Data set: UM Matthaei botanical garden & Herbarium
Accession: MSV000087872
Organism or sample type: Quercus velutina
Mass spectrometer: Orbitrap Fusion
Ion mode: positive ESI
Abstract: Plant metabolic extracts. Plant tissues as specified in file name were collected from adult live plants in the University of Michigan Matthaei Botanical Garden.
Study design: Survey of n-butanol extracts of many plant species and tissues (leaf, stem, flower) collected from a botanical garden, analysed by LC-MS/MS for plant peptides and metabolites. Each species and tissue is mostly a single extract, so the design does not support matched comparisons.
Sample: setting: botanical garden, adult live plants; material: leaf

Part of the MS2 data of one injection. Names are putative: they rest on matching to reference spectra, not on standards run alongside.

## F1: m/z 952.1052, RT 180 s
strong (>30%): 277.0345 [C13H9O7+] 439.0273 469.0407 [C22H13O12+] 495.0201 535.0529 [C26H15O13+]
medium (5-30%): 303.0135 437.0139 455.0255 [C21H11O12+] 505.0409 [C25H13O12+] 517.0384
ID: Composition C41H30NO26+; not identified further. Likely class: Tannins.

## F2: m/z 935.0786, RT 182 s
strong (>30%): 277.0345 [C13H9O7+] 303.0137 437.0133 439.0286 [C21H11O11+] 451.0294 469.0404 [C22H13O12+] 495.0189 535.0499 [C26H15O13+]
medium (5-30%): 276.0266 [C13H8O7+•] 455.0228
ID: Likely formula C41H26O26 ([M+H]+, ion C41H27O26+).
Chance of each structure for C41H26O26 [M+H]+: Castalagin, O=C1OCC2OC(=O)c3cc(O)c(O)c(O)c3-c3c(O)c(O)c(O)c4c3C(=O)OC(C2OC(=O)c2cc(O)c(O)c(O)c2-c2c1cc(O)c(O)c2O)C1OC(=O)c2c-4c(O)c(O)c(O)c2C1O 48%; O=C1OCC2OC(=O)c3cc(O)c(O)c(O)c3-c3c(O)c(O)c(O)c4c3C(=O)OC(C2OC(=O)c2cc(O)c(O)c(O)c2-c2cc1c(O)c(O)c2O)C1OC(=O)c2c-4c(O)c(O)c(O)c2C1O 6%; O=C1OC2C(COC(=O)c3cc(O)c(O)c(O)c3-c3cc1c(O)c(O)c3O)OC(=O)c1cc(O)c(O)c(O)c1-c1c(O)c(O)c(O)c3c1C(=O)OC2C1OC(=O)c2c-3c(O)c(O)c(O)c2C1O 4%; none of these 42%

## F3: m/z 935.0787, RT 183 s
strong (>30%): 277.0344 [C13H9O7+] 303.0139 439.0296 [C21H11O11+] 451.0294 469.0408 [C22H13O12+] 495.0193
medium (5-30%): 437.0137 455.0255 [C21H11O12+] 505.0399 [C25H13O12+] 517.0410
ID: Likely formula C41H26O26 ([M+H]+, ion C41H27O26+). Likely class: Tannins.
Chance of each structure for C41H26O26 [M+H]+: Castalagin, O=C1OCC2OC(=O)c3cc(O)c(O)c(O)c3-c3c(O)c(O)c(O)c4c3C(=O)OC(C2OC(=O)c2cc(O)c(O)c(O)c2-c2c1cc(O)c(O)c2O)C1OC(=O)c2c-4c(O)c(O)c(O)c2C1O 48%; O=C1OCC2OC(=O)c3cc(O)c(O)c(O)c3-c3c(O)c(O)c(O)c4c3C(=O)OC(C2OC(=O)c2cc(O)c(O)c(O)c2-c2cc1c(O)c(O)c2O)C1OC(=O)c2c-4c(O)c(O)c(O)c2C1O 6%; O=C1OC2C(COC(=O)c3cc(O)c(O)c(O)c3-c3cc1c(O)c(O)c3O)OC(=O)c1cc(O)c(O)c(O)c1-c1c(O)c(O)c(O)c3c1C(=O)OC2C1OC(=O)c2c-3c(O)c(O)c(O)c2C1O 4%; none of these 42%

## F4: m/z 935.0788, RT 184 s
strong (>30%): 277.0344 [C13H9O7+] 303.0137 439.0299 [C21H11O11+] 469.0405 [C22H13O12+] 495.0196
medium (5-30%): 437.0138 451.0291 455.0245 [C21H11O12+] 505.0402 [C25H13O12+] 535.0514 [C26H15O13+]
ID: Likely formula C41H26O26 ([M+H]+, ion C41H27O26+).
Chance of each structure for C41H26O26 [M+H]+: Castalagin, O=C1OCC2OC(=O)c3cc(O)c(O)c(O)c3-c3c(O)c(O)c(O)c4c3C(=O)OC(C2OC(=O)c2cc(O)c(O)c(O)c2-c2c1cc(O)c(O)c2O)C1OC(=O)c2c-4c(O)c(O)c(O)c2C1O 48%; O=C1OCC2OC(=O)c3cc(O)c(O)c(O)c3-c3c(O)c(O)c(O)c4c3C(=O)OC(C2OC(=O)c2cc(O)c(O)c(O)c2-c2cc1c(O)c(O)c2O)C1OC(=O)c2c-4c(O)c(O)c(O)c2C1O 6%; O=C1OC2C(COC(=O)c3cc(O)c(O)c(O)c3-c3cc1c(O)c(O)c3O)OC(=O)c1cc(O)c(O)c(O)c1-c1c(O)c(O)c(O)c3c1C(=O)OC2C1OC(=O)c2c-3c(O)c(O)c(O)c2C1O 4%; none of these 42%

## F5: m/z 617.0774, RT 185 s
strong (>30%): 153.0184 [C7H5O4+]
medium (5-30%): 127.0393 [C6H7O3+] 277.0345 [C13H9O7+] 303.0137 345.0239 [C16H9O9+]
ID: Composition C27H21O17+; not identified further.

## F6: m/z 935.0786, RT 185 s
strong (>30%): 277.0344 [C13H9O7+] 303.0136 439.0296 [C21H11O11+] 469.0404 [C22H13O12+] 495.0192
medium (5-30%): 437.0126 451.0294 505.0402 [C25H13O12+] 517.0408 535.0508 [C26H15O13+]
ID: Likely formula C41H26O26 ([M+H]+, ion C41H27O26+).
Chance of each structure for C41H26O26 [M+H]+: Castalagin, O=C1OCC2OC(=O)c3cc(O)c(O)c(O)c3-c3c(O)c(O)c(O)c4c3C(=O)OC(C2OC(=O)c2cc(O)c(O)c(O)c2-c2c1cc(O)c(O)c2O)C1OC(=O)c2c-4c(O)c(O)c(O)c2C1O 48%; O=C1OCC2OC(=O)c3cc(O)c(O)c(O)c3-c3c(O)c(O)c(O)c4c3C(=O)OC(C2OC(=O)c2cc(O)c(O)c(O)c2-c2cc1c(O)c(O)c2O)C1OC(=O)c2c-4c(O)c(O)c(O)c2C1O 6%; O=C1OC2C(COC(=O)c3cc(O)c(O)c(O)c3-c3cc1c(O)c(O)c3O)OC(=O)c1cc(O)c(O)c(O)c1-c1c(O)c(O)c(O)c3c1C(=O)OC2C1OC(=O)c2c-3c(O)c(O)c(O)c2C1O 4%; none of these 42%

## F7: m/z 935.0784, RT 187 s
strong (>30%): 277.0345 [C13H9O7+] 303.0137 439.0297 [C21H11O11+] 469.0405 [C22H13O12+] 495.0191
medium (5-30%): 437.0135 451.0298 455.0244 [C21H11O12+] 517.0405 535.0509 [C26H15O13+]
ID: Likely formula C41H26O26 ([M+H]+, ion C41H27O26+).
Chance of each structure for C41H26O26 [M+H]+: Castalagin, O=C1OCC2OC(=O)c3cc(O)c(O)c(O)c3-c3c(O)c(O)c(O)c4c3C(=O)OC(C2OC(=O)c2cc(O)c(O)c(O)c2-c2c1cc(O)c(O)c2O)C1OC(=O)c2c-4c(O)c(O)c(O)c2C1O 48%; O=C1OCC2OC(=O)c3cc(O)c(O)c(O)c3-c3c(O)c(O)c(O)c4c3C(=O)OC(C2OC(=O)c2cc(O)c(O)c(O)c2-c2cc1c(O)c(O)c2O)C1OC(=O)c2c-4c(O)c(O)c(O)c2C1O 6%; O=C1OC2C(COC(=O)c3cc(O)c(O)c(O)c3-c3cc1c(O)c(O)c3O)OC(=O)c1cc(O)c(O)c(O)c1-c1c(O)c(O)c(O)c3c1C(=O)OC2C1OC(=O)c2c-3c(O)c(O)c(O)c2C1O 4%; none of these 42%

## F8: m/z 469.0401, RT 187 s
strong (>30%): 276.0267 [C13H8O7+•] 451.0298 469.0406 [C22H13O12+ precursor]
medium (5-30%): 195.0290 275.0187 [C13H7O7+ (loss of C9H6O5)] 277.0344 407.0400 [C21H11O9+ (loss of CH2O3)] 423.0346 [C21H11O10+ (loss of CH2O2)]
weak (<5%): 389.0291 395.0394 [C20H11O9+ (loss of C2H2O3)]
ID: Likely formula C22H12O12 ([M+H]+, ion C22H13O12+).

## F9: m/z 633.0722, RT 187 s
strong (>30%): 277.0342 [C13H9O7+] 437.0102 439.0292 [C21H11O11+ (loss of C6H10O7)] 451.0298 455.0246 [C21H11O12+ (loss of C6H10O6)] 469.0391 [C22H13O12+ (loss of C5H8O6)] 493.0385 [C24H13O12+ (loss of C3H8O6)] 495.0191 505.0403 [C25H13O12+ (loss of C2H8O6)] 633.0707 [C27H21O18+ precursor]
ID: Likely formula C27H20O18 ([M+H]+, ion C27H21O18+).
Chance of each structure for C27H20O18 [M+H]+: Castalin, O=C1OC(CO)C(O)C2OC(=O)c3c(c(O)c(O)c(O)c3-c3c(O)c(O)c(O)c4c3C(=O)OC2C4O)-c2c1cc(O)c(O)c2O 10%; O=C(O)c1c(-c2c(O)c(O)c(O)c3cc(C(O)C(O)C(O)CO)oc(=O)c23)c(O)c(O)c2oc(=O)c3cc(O)c(O)c(O)c3c12 (in silico) 3%; none of these 87%

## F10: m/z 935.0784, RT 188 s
strong (>30%): 277.0344 [C13H9O7+] 303.0136 439.0297 [C21H11O11+] 469.0405 [C22H13O12+] 495.0193
medium (5-30%): 437.0128 451.0297 505.0400 [C25H13O12+] 517.0406 535.0511 [C26H15O13+]
ID: Likely formula C41H26O26 ([M+H]+, ion C41H27O26+).
Chance of each structure for C41H26O26 [M+H]+: Castalagin, O=C1OCC2OC(=O)c3cc(O)c(O)c(O)c3-c3c(O)c(O)c(O)c4c3C(=O)OC(C2OC(=O)c2cc(O)c(O)c(O)c2-c2c1cc(O)c(O)c2O)C1OC(=O)c2c-4c(O)c(O)c(O)c2C1O 48%; O=C1OCC2OC(=O)c3cc(O)c(O)c(O)c3-c3c(O)c(O)c(O)c4c3C(=O)OC(C2OC(=O)c2cc(O)c(O)c(O)c2-c2cc1c(O)c(O)c2O)C1OC(=O)c2c-4c(O)c(O)c(O)c2C1O 6%; O=C1OC2C(COC(=O)c3cc(O)c(O)c(O)c3-c3cc1c(O)c(O)c3O)OC(=O)c1cc(O)c(O)c(O)c1-c1c(O)c(O)c(O)c3c1C(=O)OC2C1OC(=O)c2c-3c(O)c(O)c(O)c2C1O 4%; none of these 42%

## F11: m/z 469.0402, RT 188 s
strong (>30%): 276.0266 [C13H8O7+•] 451.0298 469.0404 [C22H13O12+ precursor]
medium (5-30%): 195.0289 275.0190 [C13H7O7+ (loss of C9H6O5)] 277.0341 395.0401 [C20H11O9+ (loss of C2H2O3)] 407.0392 [C21H11O9+ (loss of CH2O3)] 423.0341 [C21H11O10+ (loss of CH2O2)]
weak (<5%): 433.0172
ID: Composition C22H13O12+; not identified further.

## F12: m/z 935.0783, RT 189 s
strong (>30%): 277.0345 [C13H9O7+] 303.0138 439.0299 [C21H11O11+] 469.0406 [C22H13O12+] 495.0193
medium (5-30%): 437.0138 451.0300 455.0244 [C21H11O12+] 517.0408 535.0513 [C26H15O13+]
ID: Likely formula C41H26O26 ([M+H]+, ion C41H27O26+).
Chance of each structure for C41H26O26 [M+H]+: Castalagin, O=C1OCC2OC(=O)c3cc(O)c(O)c(O)c3-c3c(O)c(O)c(O)c4c3C(=O)OC(C2OC(=O)c2cc(O)c(O)c(O)c2-c2c1cc(O)c(O)c2O)C1OC(=O)c2c-4c(O)c(O)c(O)c2C1O 48%; O=C1OCC2OC(=O)c3cc(O)c(O)c(O)c3-c3c(O)c(O)c(O)c4c3C(=O)OC(C2OC(=O)c2cc(O)c(O)c(O)c2-c2cc1c(O)c(O)c2O)C1OC(=O)c2c-4c(O)c(O)c(O)c2C1O 6%; O=C1OC2C(COC(=O)c3cc(O)c(O)c(O)c3-c3cc1c(O)c(O)c3O)OC(=O)c1cc(O)c(O)c(O)c1-c1c(O)c(O)c(O)c3c1C(=O)OC2C1OC(=O)c2c-3c(O)c(O)c(O)c2C1O 4%; none of these 42%

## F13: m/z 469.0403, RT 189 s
strong (>30%): 276.0266 [C13H8O7+•] 451.0299 469.0403 [C22H13O12+ precursor]
medium (5-30%): 195.0291 275.0186 [C13H7O7+ (loss of C9H6O5)] 277.0341 395.0406 [C20H11O9+ (loss of C2H2O3)] 407.0390 [C21H11O9+ (loss of CH2O3)] 423.0352 [C21H11O10+ (loss of CH2O2)]
weak (<5%): 389.0288
ID: Likely formula C22H12O12 ([M+H]+, ion C22H13O12+).

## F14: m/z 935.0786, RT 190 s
strong (>30%): 277.0343 [C13H9O7+] 303.0135 439.0297 [C21H11O11+] 469.0403 [C22H13O12+] 495.0192
medium (5-30%): 437.0130 451.0295 455.0240 [C21H11O12+] 517.0406 535.0509 [C26H15O13+]
ID: Likely formula C41H26O26 ([M+H]+, ion C41H27O26+). Likely class: Tannins.
Chance of each structure for C41H26O26 [M+H]+: Castalagin, O=C1OCC2OC(=O)c3cc(O)c(O)c(O)c3-c3c(O)c(O)c(O)c4c3C(=O)OC(C2OC(=O)c2cc(O)c(O)c(O)c2-c2c1cc(O)c(O)c2O)C1OC(=O)c2c-4c(O)c(O)c(O)c2C1O 48%; O=C1OCC2OC(=O)c3cc(O)c(O)c(O)c3-c3c(O)c(O)c(O)c4c3C(=O)OC(C2OC(=O)c2cc(O)c(O)c(O)c2-c2cc1c(O)c(O)c2O)C1OC(=O)c2c-4c(O)c(O)c(O)c2C1O 6%; O=C1OC2C(COC(=O)c3cc(O)c(O)c(O)c3-c3cc1c(O)c(O)c3O)OC(=O)c1cc(O)c(O)c(O)c1-c1c(O)c(O)c(O)c3c1C(=O)OC2C1OC(=O)c2c-3c(O)c(O)c(O)c2C1O 4%; none of these 42%

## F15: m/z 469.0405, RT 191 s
strong (>30%): 276.0265 [C13H8O7+•] 451.0294 469.0405 [C22H13O12+ precursor]
medium (5-30%): 195.0287 275.0184 [C13H7O7+ (loss of C9H6O5)] 277.0344 407.0381 423.0359 [C21H11O10+ (loss of CH2O2)]
weak (<5%): 389.0305 395.0441
ID: Likely formula C22H12O12 ([M+H]+, ion C22H13O12+).

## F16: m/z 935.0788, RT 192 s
strong (>30%): 277.0344 [C13H9O7+] 303.0135 439.0300 [C21H11O11+] 469.0405 [C22H13O12+] 495.0196
medium (5-30%): 437.0133 451.0289 455.0254 [C21H11O12+] 505.0409 [C25H13O12+] 517.0413
ID: Likely formula C41H26O26 ([M+H]+, ion C41H27O26+).
Chance of each structure for C41H26O26 [M+H]+: Castalagin, O=C1OCC2OC(=O)c3cc(O)c(O)c(O)c3-c3c(O)c(O)c(O)c4c3C(=O)OC(C2OC(=O)c2cc(O)c(O)c(O)c2-c2c1cc(O)c(O)c2O)C1OC(=O)c2c-4c(O)c(O)c(O)c2C1O 48%; O=C1OCC2OC(=O)c3cc(O)c(O)c(O)c3-c3c(O)c(O)c(O)c4c3C(=O)OC(C2OC(=O)c2cc(O)c(O)c(O)c2-c2cc1c(O)c(O)c2O)C1OC(=O)c2c-4c(O)c(O)c(O)c2C1O 6%; O=C1OC2C(COC(=O)c3cc(O)c(O)c(O)c3-c3cc1c(O)c(O)c3O)OC(=O)c1cc(O)c(O)c(O)c1-c1c(O)c(O)c(O)c3c1C(=O)OC2C1OC(=O)c2c-3c(O)c(O)c(O)c2C1O 4%; none of these 42%

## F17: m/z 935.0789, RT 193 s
strong (>30%): 277.0344 [C13H9O7+] 303.0141 439.0295 [C21H11O11+] 469.0405 [C22H13O12+] 495.0195
medium (5-30%): 437.0136 451.0295 505.0409 [C25H13O12+] 517.0405 535.0511 [C26H15O13+]
ID: Likely formula C41H26O26 ([M+H]+, ion C41H27O26+). Likely class: Tannins.
Chance of each structure for C41H26O26 [M+H]+: Castalagin, O=C1OCC2OC(=O)c3cc(O)c(O)c(O)c3-c3c(O)c(O)c(O)c4c3C(=O)OC(C2OC(=O)c2cc(O)c(O)c(O)c2-c2c1cc(O)c(O)c2O)C1OC(=O)c2c-4c(O)c(O)c(O)c2C1O 48%; O=C1OCC2OC(=O)c3cc(O)c(O)c(O)c3-c3c(O)c(O)c(O)c4c3C(=O)OC(C2OC(=O)c2cc(O)c(O)c(O)c2-c2cc1c(O)c(O)c2O)C1OC(=O)c2c-4c(O)c(O)c(O)c2C1O 6%; O=C1OC2C(COC(=O)c3cc(O)c(O)c(O)c3-c3cc1c(O)c(O)c3O)OC(=O)c1cc(O)c(O)c(O)c1-c1c(O)c(O)c(O)c3c1C(=O)OC2C1OC(=O)c2c-3c(O)c(O)c(O)c2C1O 4%; none of these 42%

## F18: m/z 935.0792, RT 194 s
strong (>30%): 277.0344 [C13H9O7+] 303.0134 439.0293 [C21H11O11+] 469.0405 [C22H13O12+] 495.0197
medium (5-30%): 437.0132 451.0289 455.0237 [C21H11O12+] 517.0408 535.0521 [C26H15O13+]
ID: Likely formula C41H26O26 ([M+H]+, ion C41H27O26+).
Chance of each structure for C41H26O26 [M+H]+: Castalagin, O=C1OCC2OC(=O)c3cc(O)c(O)c(O)c3-c3c(O)c(O)c(O)c4c3C(=O)OC(C2OC(=O)c2cc(O)c(O)c(O)c2-c2c1cc(O)c(O)c2O)C1OC(=O)c2c-4c(O)c(O)c(O)c2C1O 48%; O=C1OCC2OC(=O)c3cc(O)c(O)c(O)c3-c3c(O)c(O)c(O)c4c3C(=O)OC(C2OC(=O)c2cc(O)c(O)c(O)c2-c2cc1c(O)c(O)c2O)C1OC(=O)c2c-4c(O)c(O)c(O)c2C1O 6%; O=C1OC2C(COC(=O)c3cc(O)c(O)c(O)c3-c3cc1c(O)c(O)c3O)OC(=O)c1cc(O)c(O)c(O)c1-c1c(O)c(O)c(O)c3c1C(=O)OC2C1OC(=O)c2c-3c(O)c(O)c(O)c2C1O 4%; none of these 42%

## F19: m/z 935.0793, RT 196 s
strong (>30%): 277.0344 [C13H9O7+] 303.0139 439.0300 [C21H11O11+] 469.0405 [C22H13O12+] 495.0195
medium (5-30%): 437.0131 451.0303 455.0245 [C21H11O12+] 505.0405 [C25H13O12+] 535.0513 [C26H15O13+]
ID: Likely formula C41H26O26 ([M+H]+, ion C41H27O26+).
Chance of each structure for C41H26O26 [M+H]+: Castalagin, O=C1OCC2OC(=O)c3cc(O)c(O)c(O)c3-c3c(O)c(O)c(O)c4c3C(=O)OC(C2OC(=O)c2cc(O)c(O)c(O)c2-c2c1cc(O)c(O)c2O)C1OC(=O)c2c-4c(O)c(O)c(O)c2C1O 48%; O=C1OCC2OC(=O)c3cc(O)c(O)c(O)c3-c3c(O)c(O)c(O)c4c3C(=O)OC(C2OC(=O)c2cc(O)c(O)c(O)c2-c2cc1c(O)c(O)c2O)C1OC(=O)c2c-4c(O)c(O)c(O)c2C1O 6%; O=C1OC2C(COC(=O)c3cc(O)c(O)c(O)c3-c3cc1c(O)c(O)c3O)OC(=O)c1cc(O)c(O)c(O)c1-c1c(O)c(O)c(O)c3c1C(=O)OC2C1OC(=O)c2c-3c(O)c(O)c(O)c2C1O 4%; none of these 42%

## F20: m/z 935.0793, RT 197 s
strong (>30%): 277.0347 [C13H9O7+] 303.0133 439.0295 [C21H11O11+] 469.0407 [C22H13O12+] 495.0196
medium (5-30%): 437.0133 451.0302 455.0260 [C21H11O12+] 517.0401 535.0517 [C26H15O13+]
ID: Likely formula C41H26O26 ([M+H]+, ion C41H27O26+).
Chance of each structure for C41H26O26 [M+H]+: Castalagin, O=C1OCC2OC(=O)c3cc(O)c(O)c(O)c3-c3c(O)c(O)c(O)c4c3C(=O)OC(C2OC(=O)c2cc(O)c(O)c(O)c2-c2c1cc(O)c(O)c2O)C1OC(=O)c2c-4c(O)c(O)c(O)c2C1O 48%; O=C1OCC2OC(=O)c3cc(O)c(O)c(O)c3-c3c(O)c(O)c(O)c4c3C(=O)OC(C2OC(=O)c2cc(O)c(O)c(O)c2-c2cc1c(O)c(O)c2O)C1OC(=O)c2c-4c(O)c(O)c(O)c2C1O 6%; O=C1OC2C(COC(=O)c3cc(O)c(O)c(O)c3-c3cc1c(O)c(O)c3O)OC(=O)c1cc(O)c(O)c(O)c1-c1c(O)c(O)c(O)c3c1C(=O)OC2C1OC(=O)c2c-3c(O)c(O)c(O)c2C1O 4%; none of these 42%

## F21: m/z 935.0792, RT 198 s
strong (>30%): 277.0345 [C13H9O7+] 303.0140 439.0291 [C21H11O11+] 469.0403 [C22H13O12+] 495.0187
medium (5-30%): 437.0128 451.0300 455.0248 [C21H11O12+] 517.0406 535.0521 [C26H15O13+]
ID: Likely formula C41H26O26 ([M+H]+, ion C41H27O26+).
Chance of each structure for C41H26O26 [M+H]+: Castalagin, O=C1OCC2OC(=O)c3cc(O)c(O)c(O)c3-c3c(O)c(O)c(O)c4c3C(=O)OC(C2OC(=O)c2cc(O)c(O)c(O)c2-c2c1cc(O)c(O)c2O)C1OC(=O)c2c-4c(O)c(O)c(O)c2C1O 48%; O=C1OCC2OC(=O)c3cc(O)c(O)c(O)c3-c3c(O)c(O)c(O)c4c3C(=O)OC(C2OC(=O)c2cc(O)c(O)c(O)c2-c2cc1c(O)c(O)c2O)C1OC(=O)c2c-4c(O)c(O)c(O)c2C1O 6%; O=C1OC2C(COC(=O)c3cc(O)c(O)c(O)c3-c3cc1c(O)c(O)c3O)OC(=O)c1cc(O)c(O)c(O)c1-c1c(O)c(O)c(O)c3c1C(=O)OC2C1OC(=O)c2c-3c(O)c(O)c(O)c2C1O 4%; none of these 42%

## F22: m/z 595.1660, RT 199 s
strong (>30%): 188.0708 205.0968 325.0710 [C18H13O6+] 337.0714 [C19H13O6+] 379.0811 409.0932 421.0930 427.1020 [C22H19O9+ (loss of C5H12O6)] 439.1026 457.1138 [C23H21O10+ (loss of C4H10O5)]
ID: Composition C27H31O15+; not identified further.

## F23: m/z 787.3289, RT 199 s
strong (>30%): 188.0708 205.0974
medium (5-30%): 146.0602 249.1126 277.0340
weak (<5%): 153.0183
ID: Not annotated.

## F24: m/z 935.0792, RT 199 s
strong (>30%): 277.0343 [C13H9O7+] 303.0136 439.0297 [C21H11O11+] 455.0241 [C21H11O12+] 469.0411 [C22H13O12+] 495.0201 505.0396 [C25H13O12+]
medium (5-30%): 437.0142 451.0300 535.0488
ID: Likely formula C41H26O26 ([M+H]+, ion C41H27O26+). Likely class: Tannins.
Chance of each structure for C41H26O26 [M+H]+: Castalagin, O=C1OCC2OC(=O)c3cc(O)c(O)c(O)c3-c3c(O)c(O)c(O)c4c3C(=O)OC(C2OC(=O)c2cc(O)c(O)c(O)c2-c2c1cc(O)c(O)c2O)C1OC(=O)c2c-4c(O)c(O)c(O)c2C1O 48%; O=C1OCC2OC(=O)c3cc(O)c(O)c(O)c3-c3c(O)c(O)c(O)c4c3C(=O)OC(C2OC(=O)c2cc(O)c(O)c(O)c2-c2cc1c(O)c(O)c2O)C1OC(=O)c2c-4c(O)c(O)c(O)c2C1O 6%; O=C1OC2C(COC(=O)c3cc(O)c(O)c(O)c3-c3cc1c(O)c(O)c3O)OC(=O)c1cc(O)c(O)c(O)c1-c1c(O)c(O)c(O)c3c1C(=O)OC2C1OC(=O)c2c-3c(O)c(O)c(O)c2C1O 4%; none of these 42%

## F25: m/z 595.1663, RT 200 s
strong (>30%): 325.0708 [C18H13O6+] 337.0711 [C19H13O6+] 355.0819 [C19H15O7+] 379.0809 409.0919 421.0923 427.1023 [C22H19O9+ (loss of C5H12O6)] 439.1035 457.1138 [C23H21O10+ (loss of C4H10O5)] 541.1322 [C27H25O12+ (loss of 3 H2O)]
ID: [M+H]+ of Vicenin 2 (C27H30O15); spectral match. O=c1cc(-c2ccc(O)cc2)oc2c(C3OC(CO)C(O)C(O)C3O)c(O)c(C3OC(CO)C(O)C(O)C3O)c(O)c12

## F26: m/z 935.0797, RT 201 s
strong (>30%): 277.0348 [C13H9O7+] 303.0135 439.0300 [C21H11O11+] 451.0318 469.0406 [C22H13O12+] 495.0202
medium (5-30%): 437.0154 455.0239 [C21H11O12+] 517.0436 535.0469
ID: Likely formula C41H26O26 ([M+H]+, ion C41H27O26+).
Chance of each structure for C41H26O26 [M+H]+: Castalagin, O=C1OCC2OC(=O)c3cc(O)c(O)c(O)c3-c3c(O)c(O)c(O)c4c3C(=O)OC(C2OC(=O)c2cc(O)c(O)c(O)c2-c2c1cc(O)c(O)c2O)C1OC(=O)c2c-4c(O)c(O)c(O)c2C1O 48%; O=C1OCC2OC(=O)c3cc(O)c(O)c(O)c3-c3c(O)c(O)c(O)c4c3C(=O)OC(C2OC(=O)c2cc(O)c(O)c(O)c2-c2cc1c(O)c(O)c2O)C1OC(=O)c2c-4c(O)c(O)c(O)c2C1O 6%; O=C1OC2C(COC(=O)c3cc(O)c(O)c(O)c3-c3cc1c(O)c(O)c3O)OC(=O)c1cc(O)c(O)c(O)c1-c1c(O)c(O)c(O)c3c1C(=O)OC2C1OC(=O)c2c-3c(O)c(O)c(O)c2C1O 4%; none of these 42%

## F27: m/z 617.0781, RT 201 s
strong (>30%): 153.0183 [C7H5O4+] 277.0345 [C13H9O7+]
medium (5-30%): 127.0391 [C6H7O3+] 303.0138 345.0238 [C16H9O9+]
ID: Composition C27H21O17+; not identified further. Likely class: Tannins.

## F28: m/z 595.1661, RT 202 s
strong (>30%): 325.0711 [C18H13O6+] 337.0707 [C19H13O6+] 355.0818 [C19H15O7+] 379.0811 409.0922 421.0915 427.1034 [C22H19O9+ (loss of C5H12O6)] 439.1034 457.1135 [C23H21O10+ (loss of C4H10O5)] 481.1127 [C25H21O10+ (loss of C2H10O5)]
ID: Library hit: Vicenin 2; C27H30O15; [M+H]+; O=c1cc(-c2ccc(O)cc2)oc2c(C3OC(CO)C(O)C(O)C3O)c(O)c(C3OC(CO)C(O)C(O)C3O)c(O)c12.

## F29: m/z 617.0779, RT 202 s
strong (>30%): 153.0183 [C7H5O4+] 277.0345 [C13H9O7+]
medium (5-30%): 303.0137 345.0241 [C16H9O9+]
weak (<5%): 127.0393 [C6H7O3+]
ID: Composition C27H21O17+; not identified further.

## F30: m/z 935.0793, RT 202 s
strong (>30%): 277.0344 [C13H9O7+] 303.0132 439.0293 [C21H11O11+] 451.0302 469.0408 [C22H13O12+] 495.0190
medium (5-30%): 437.0128 455.0247 [C21H11O12+] 505.0421 [C25H13O12+] 517.0398
ID: Likely formula C41H26O26 ([M+H]+, ion C41H27O26+). Likely class: Tannins.
Chance of each structure for C41H26O26 [M+H]+: Castalagin, O=C1OCC2OC(=O)c3cc(O)c(O)c(O)c3-c3c(O)c(O)c(O)c4c3C(=O)OC(C2OC(=O)c2cc(O)c(O)c(O)c2-c2c1cc(O)c(O)c2O)C1OC(=O)c2c-4c(O)c(O)c(O)c2C1O 48%; O=C1OCC2OC(=O)c3cc(O)c(O)c(O)c3-c3c(O)c(O)c(O)c4c3C(=O)OC(C2OC(=O)c2cc(O)c(O)c(O)c2-c2cc1c(O)c(O)c2O)C1OC(=O)c2c-4c(O)c(O)c(O)c2C1O 6%; O=C1OC2C(COC(=O)c3cc(O)c(O)c(O)c3-c3cc1c(O)c(O)c3O)OC(=O)c1cc(O)c(O)c(O)c1-c1c(O)c(O)c(O)c3c1C(=O)OC2C1OC(=O)c2c-3c(O)c(O)c(O)c2C1O 4%; none of these 42%
